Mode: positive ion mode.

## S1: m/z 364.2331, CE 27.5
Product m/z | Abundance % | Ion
55.0551 | 3 | 
67.0551 | 3 | C5H7+
69.0343 | 7 | C4H5O+
79.0549 | 4 | C6H7+
81.0705 | 3 | C6H9+
83.0499 | 7 | C5H7O+
93.0703 | 3 | C7H9+
96.0813 | 5 | C6H10N+
110.0969 | 3 | C7H12N+
111.0807 | 9 | C7H11O+
112.0761 | 4 | C6H10NO+
114.0916 | 11 | C6H12NO+
122.0966 | 2 | 
124.0759 | 3 | C7H10NO+
139.0754 | 7 | C8H11O2+
140.1069 | 6 | C8H14NO+
142.0863 | 70 | C7H12NO2+
156.1024 | 3 | C8H14NO2+
160.0969 | 19 | C7H14NO3+
167.0702 | 8 | C9H11O3+
168.1019 | 8 | C9H14NO2+
186.1125 | 18 | C9H16NO3+
204.1231 | 11 | C9H18NO4+
248.1493 | 12 | C11H22NO5+
346.2220 | 2 | 
364.2328 | 100 | precursor
Annotation: Ion formula probably C17H34NO7+. Confidence 0.55.

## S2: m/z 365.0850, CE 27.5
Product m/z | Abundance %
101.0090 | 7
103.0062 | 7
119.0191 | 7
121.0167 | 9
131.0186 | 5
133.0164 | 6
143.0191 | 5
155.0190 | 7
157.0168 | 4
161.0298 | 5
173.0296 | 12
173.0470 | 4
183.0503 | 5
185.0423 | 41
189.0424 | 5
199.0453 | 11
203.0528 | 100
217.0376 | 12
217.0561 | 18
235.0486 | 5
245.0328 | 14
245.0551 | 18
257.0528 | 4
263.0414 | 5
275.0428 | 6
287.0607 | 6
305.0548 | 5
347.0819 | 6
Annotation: No annotation.

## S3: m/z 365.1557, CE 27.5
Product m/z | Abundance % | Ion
69.0344 | 5 | C4H5O+
69.0707 | 29 | C5H9+
85.0291 | 15 | C4H5O2+
97.0291 | 5 | C5H5O2+
97.0653 | 4 | 
112.0761 | 4 | C6H10NO+
127.0393 | 5 | C6H7O3+
140.0706 | 39 | C7H10NO2+
168.0655 | 100 | C8H10NO3+
182.0813 | 8 | C9H12NO3+
185.0420 | 5 | 
186.0761 | 38 | C8H12NO4+
203.0527 | 12 | 
210.0762 | 14 | 
228.0883 | 4 | 
330.1192 | 5 | C14H20NO8+ (loss of H2O + NH3)
348.1281 | 10 | C14H22NO9+ (loss of NH3)
Annotation: Likely formula C14H21NO9 ([M+NH4]+, ion C14H25N2O9+). Confidence 0.98.

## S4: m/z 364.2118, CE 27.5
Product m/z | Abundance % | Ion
67.0550 | 1 | C5H7+
70.0659 | 2 | C4H8N+
80.0502 | 2 | C5H6N+
81.0706 | 1 | C6H9+
84.0814 | 1 | C5H10N+
94.0657 | 2 | C6H8N+
96.0813 | 2 | C6H10N+
97.0891 | 1 | 
105.0702 | 1 | C8H9+
110.0968 | 2 | C7H12N+
122.0966 | 5 | C8H12N+
124.1123 | 3 | C8H14N+
133.1010 | 1 | C10H13+
136.1122 | 4 | C9H14N+
150.0914 | 6 | C9H12NO+
150.1277 | 2 | C10H16N+
162.1279 | 1 | C11H16N+
166.1226 | 2 | C10H16NO+
168.1021 | 5 | C9H14NO2+
168.1383 | 13 | C10H18NO+
184.1329 | 1 | C10H18NO2+
194.1540 | 5 | C12H20NO+
236.1644 | 3 | C14H22NO2+
266.1751 | 12 | C15H24NO3+ (loss of C5H6O2)
272.1640 | 2 | C17H22NO2+ (loss of C3H8O3)
290.1750 | 5 | C17H24NO3+ (loss of C3H6O2)
346.2012 | 10 | C20H28NO4+ (loss of H2O)
364.2115 | 100 | precursor
Annotation: Likely formula C20H29NO5 ([M+H]+, ion C20H30NO5+). Confidence 0.98.

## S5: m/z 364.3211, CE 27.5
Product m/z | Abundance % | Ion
55.0551 | 29 | C4H7+
67.0551 | 54 | C5H7+
69.0706 | 21 | C5H9+
71.0862 | 6 | C5H11+
79.0549 | 35 | C6H7+
81.0707 | 40 | C6H9+
83.0861 | 8 | C6H11+
89.0604 | 12 | 
91.0547 | 13 | C7H7+
93.0705 | 34 | C7H9+
94.0658 | 5 | C6H8N+
95.0860 | 27 | C7H11+
97.1017 | 7 | C7H13+
105.0702 | 8 | C8H9+
107.0862 | 23 | C8H11+
109.1017 | 14 | C8H13+
119.0858 | 8 | C9H11+
121.1013 | 9 | C9H13+
133.0859 | 5 | 
133.1011 | 5 | C10H13+
138.0914 | 9 | C8H12NO+
180.1378 | 6 | C11H18NO+
305.2151 | 6 | 
305.2474 | 58 | C20H33O2+ (loss of C3H9N)
306.2498 | 5 | 
322.9904 | 5 | 
332.2222 | 6 | 
364.3207 | 100 | precursor
Annotation: Likely formula C23H42NO2 ([M]+, ion C23H42NO2+). Class: Organonitrogen compounds. Confidence 0.92.

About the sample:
Study organism: Stemona japonica
Acquired on: Q Exactive
Data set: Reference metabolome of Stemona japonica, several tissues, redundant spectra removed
